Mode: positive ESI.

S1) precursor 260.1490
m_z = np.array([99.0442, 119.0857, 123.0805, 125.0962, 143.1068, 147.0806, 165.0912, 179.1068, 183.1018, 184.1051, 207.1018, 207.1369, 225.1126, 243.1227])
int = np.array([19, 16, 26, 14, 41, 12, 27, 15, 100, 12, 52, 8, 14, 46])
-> Ion C12H22NO5+, likely [M+NH4]+ of C12H18O5; structure open. (p = 0.99). Eluted at 2.2 min.
Fragment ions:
- 243.1227 = C12H19O5+
- 225.1126 = C12H17O4+
- 207.1018 = C12H15O3+
- 183.1018 = C10H15O3+
- 179.1068 = C11H15O2+
- 165.0912 = C10H13O2+
- 147.0806 = C10H11O+
- 143.1068 = C8H15O2+
- 125.0962 = C8H13O+
- 123.0805 = C8H11O+
- 119.0857 = C9H11+
- 99.0442 = C5H7O2+

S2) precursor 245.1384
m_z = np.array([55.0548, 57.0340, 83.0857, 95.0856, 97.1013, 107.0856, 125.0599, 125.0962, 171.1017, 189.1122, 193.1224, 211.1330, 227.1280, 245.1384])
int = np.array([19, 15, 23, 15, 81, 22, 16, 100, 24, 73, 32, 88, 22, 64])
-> The ion is C12H21O5+. (p = 1.00). Eluted at 2.2 min.
Fragment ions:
- 245.1384 = precursor
- 227.1280 = C12H19O4+
- 189.1122 = C9H17O4+
- 171.1017 = C9H15O3+
- 125.0962 = C8H13O+
- 125.0599 = C7H9O2+
- 107.0856 = C8H11+
- 97.1013 = C7H13+
- 95.0856 = C7H11+
- 83.0857 = C6H11+
- 57.0340 = C3H5O+
- 55.0548 = C4H7+

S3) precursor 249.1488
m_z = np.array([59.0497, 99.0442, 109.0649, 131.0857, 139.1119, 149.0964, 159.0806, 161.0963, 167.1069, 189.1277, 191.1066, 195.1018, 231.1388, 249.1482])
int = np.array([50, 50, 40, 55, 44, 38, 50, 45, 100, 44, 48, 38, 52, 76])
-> The ion is C15H21O3+. (p = 1.00). Eluted at 2.2 min.
Fragment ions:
- 249.1482 = precursor
- 231.1388 = C15H19O2+
- 195.1018 = C11H15O3+
- 191.1066 = C12H15O2+
- 189.1277 = C13H17O+
- 167.1069 = C10H15O2+
- 161.0963 = C11H13O+
- 159.0806 = C11H11O+
- 149.0964 = C10H13O+
- 139.1119 = C9H15O+
- 131.0857 = C10H11+
- 109.0649 = C7H9O+
- 99.0442 = C5H7O2+
- 59.0497 = C3H7O+

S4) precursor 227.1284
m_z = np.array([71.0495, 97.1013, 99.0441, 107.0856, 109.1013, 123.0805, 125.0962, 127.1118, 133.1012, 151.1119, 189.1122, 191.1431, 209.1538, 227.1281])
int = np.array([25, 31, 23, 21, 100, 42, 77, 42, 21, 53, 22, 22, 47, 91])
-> The ion is C12H19O4+. May be an in-source fragment. (p = 1.00). Eluted at 2.2 min.
Fragment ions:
- 227.1281 = precursor
- 189.1122 = C9H17O4+
- 151.1119 = C10H15O+
- 133.1012 = C10H13+
- 127.1118 = C8H15O+
- 125.0962 = C8H13O+
- 123.0805 = C8H11O+
- 109.1013 = C8H13+
- 107.0856 = C8H11+
- 99.0441 = C5H7O2+
- 97.1013 = C7H13+
- 71.0495 = C4H7O+

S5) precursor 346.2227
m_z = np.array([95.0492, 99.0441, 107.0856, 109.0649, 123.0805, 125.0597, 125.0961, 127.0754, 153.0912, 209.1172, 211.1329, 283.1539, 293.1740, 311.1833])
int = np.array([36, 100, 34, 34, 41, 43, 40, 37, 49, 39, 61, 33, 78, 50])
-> Ion C17H32NO6+, likely [M+NH4]+ of C17H28O6; structure open. (p = 0.96). Eluted at 2.3 min.
Fragment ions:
- 293.1740 = C17H25O4+
- 283.1539 = C15H23O5+
- 211.1329 = C12H19O3+
- 153.0912 = C9H13O2+
- 127.0754 = C7H11O2+
- 125.0961 = C8H13O+
- 125.0597 = C7H9O2+
- 123.0805 = C8H11O+
- 109.0649 = C7H9O+
- 107.0856 = C8H11+
- 99.0441 = C5H7O2+
- 95.0492 = C6H7O+

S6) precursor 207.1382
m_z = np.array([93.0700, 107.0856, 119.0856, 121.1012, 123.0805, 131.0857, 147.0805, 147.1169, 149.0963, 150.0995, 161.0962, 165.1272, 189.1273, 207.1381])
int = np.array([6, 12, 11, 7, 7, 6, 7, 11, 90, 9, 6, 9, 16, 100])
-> The ion is C13H19O2+. (p = 1.00). Eluted at 2.3 min.
Fragment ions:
- 207.1381 = precursor
- 189.1273 = C13H17O+
- 165.1272 = C11H17O+
- 161.0962 = C11H13O+
- 149.0963 = C10H13O+
- 147.1169 = C11H15+
- 147.0805 = C10H11O+
- 131.0857 = C10H11+
- 123.0805 = C8H11O+
- 119.0856 = C9H11+
- 107.0856 = C8H11+
- 93.0700 = C7H9+

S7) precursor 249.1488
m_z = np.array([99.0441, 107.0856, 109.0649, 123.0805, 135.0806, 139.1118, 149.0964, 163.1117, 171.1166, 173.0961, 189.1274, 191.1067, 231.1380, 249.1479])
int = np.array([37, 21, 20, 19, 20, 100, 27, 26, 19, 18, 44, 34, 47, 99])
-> The ion is C15H21O3+. (p = 1.00). Eluted at 2.4 min.
Fragment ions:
- 249.1479 = precursor
- 231.1380 = C15H19O2+
- 191.1067 = C12H15O2+
- 189.1274 = C13H17O+
- 173.0961 = C12H13O+
- 171.1166 = C13H15+
- 163.1117 = C11H15O+
- 149.0964 = C10H13O+
- 139.1118 = C9H15O+
- 135.0806 = C9H11O+
- 123.0805 = C8H11O+
- 109.0649 = C7H9O+
- 107.0856 = C8H11+
- 99.0441 = C5H7O2+

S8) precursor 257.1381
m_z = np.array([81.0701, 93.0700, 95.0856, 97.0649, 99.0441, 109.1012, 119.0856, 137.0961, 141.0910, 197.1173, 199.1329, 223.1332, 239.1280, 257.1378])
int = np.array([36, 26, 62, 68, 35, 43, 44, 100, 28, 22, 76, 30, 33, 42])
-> The ion is C13H21O5+. (p = 1.00). Eluted at 2.4 min.
Fragment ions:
- 257.1378 = precursor
- 239.1280 = C13H19O4+
- 199.1329 = C11H19O3+
- 197.1173 = C11H17O3+
- 141.0910 = C8H13O2+
- 137.0961 = C9H13O+
- 119.0856 = C9H11+
- 109.1012 = C8H13+
- 99.0441 = C5H7O2+
- 97.0649 = C6H9O+
- 95.0856 = C7H11+
- 93.0700 = C7H9+
- 81.0701 = C6H9+

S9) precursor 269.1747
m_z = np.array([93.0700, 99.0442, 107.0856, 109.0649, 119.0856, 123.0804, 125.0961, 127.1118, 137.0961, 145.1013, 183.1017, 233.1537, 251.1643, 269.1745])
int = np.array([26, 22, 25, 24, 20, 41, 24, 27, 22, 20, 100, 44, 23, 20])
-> The ion is C15H25O4+. (p = 1.00). Eluted at 2.5 min.
Fragment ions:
- 269.1745 = precursor
- 251.1643 = C15H23O3+
- 233.1537 = C15H21O2+
- 183.1017 = C10H15O3+
- 145.1013 = C11H13+
- 137.0961 = C9H13O+
- 127.1118 = C8H15O+
- 125.0961 = C8H13O+
- 123.0804 = C8H11O+
- 119.0856 = C9H11+
- 109.0649 = C7H9O+
- 107.0856 = C8H11+
- 99.0442 = C5H7O2+
- 93.0700 = C7H9+

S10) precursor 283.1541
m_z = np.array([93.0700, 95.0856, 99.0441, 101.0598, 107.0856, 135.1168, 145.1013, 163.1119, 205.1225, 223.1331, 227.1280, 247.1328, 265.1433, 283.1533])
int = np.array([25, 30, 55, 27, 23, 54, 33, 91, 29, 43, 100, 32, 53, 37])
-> The ion is C15H23O5+. (p = 1.00). Eluted at 2.5 min.
Fragment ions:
- 283.1533 = precursor
- 265.1433 = C15H21O4+
- 247.1328 = C15H19O3+
- 227.1280 = C12H19O4+
- 223.1331 = C13H19O3+
- 205.1225 = C13H17O2+
- 163.1119 = C11H15O+
- 145.1013 = C11H13+
- 135.1168 = C10H15+
- 107.0856 = C8H11+
- 101.0598 = C5H9O2+
- 99.0441 = C5H7O2+
- 95.0856 = C7H11+
- 93.0700 = C7H9+

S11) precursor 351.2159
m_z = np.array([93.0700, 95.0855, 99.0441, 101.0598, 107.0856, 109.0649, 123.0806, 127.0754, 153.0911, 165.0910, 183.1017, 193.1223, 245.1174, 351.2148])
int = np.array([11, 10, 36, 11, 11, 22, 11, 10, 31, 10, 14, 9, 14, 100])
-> The ion is C20H31O5+. (p = 1.00). Eluted at 2.6 min.
Fragment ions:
- 351.2148 = precursor
- 193.1223 = C12H17O2+
- 183.1017 = C10H15O3+
- 165.0910 = C10H13O2+
- 153.0911 = C9H13O2+
- 127.0754 = C7H11O2+
- 123.0806 = C8H11O+
- 109.0649 = C7H9O+
- 107.0856 = C8H11+
- 101.0598 = C5H9O2+
- 99.0441 = C5H7O2+
- 95.0855 = C7H11+
- 93.0700 = C7H9+

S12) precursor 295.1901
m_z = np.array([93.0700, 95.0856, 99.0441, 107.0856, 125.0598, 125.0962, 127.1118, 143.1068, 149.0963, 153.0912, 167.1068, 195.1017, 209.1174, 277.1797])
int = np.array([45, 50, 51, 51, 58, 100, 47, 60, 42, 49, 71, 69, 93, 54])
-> The ion is C17H27O4+. (p = 0.99). Eluted at 2.6 min.
Fragment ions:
- 277.1797 = C17H25O3+
- 209.1174 = C12H17O3+
- 195.1017 = C11H15O3+
- 167.1068 = C10H15O2+
- 153.0912 = C9H13O2+
- 149.0963 = C10H13O+
- 143.1068 = C8H15O2+
- 127.1118 = C8H15O+
- 125.0962 = C8H13O+
- 125.0598 = C7H9O2+
- 107.0856 = C8H11+
- 99.0441 = C5H7O2+
- 95.0856 = C7H11+
- 93.0700 = C7H9+

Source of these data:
Organism: Homo sapiens
Instrument: Q Exactive
Sample: extract: ethanol-water (9:1); method: C18 reverse phase, positive ESI, Q Exactive; material: feces; time: day 1
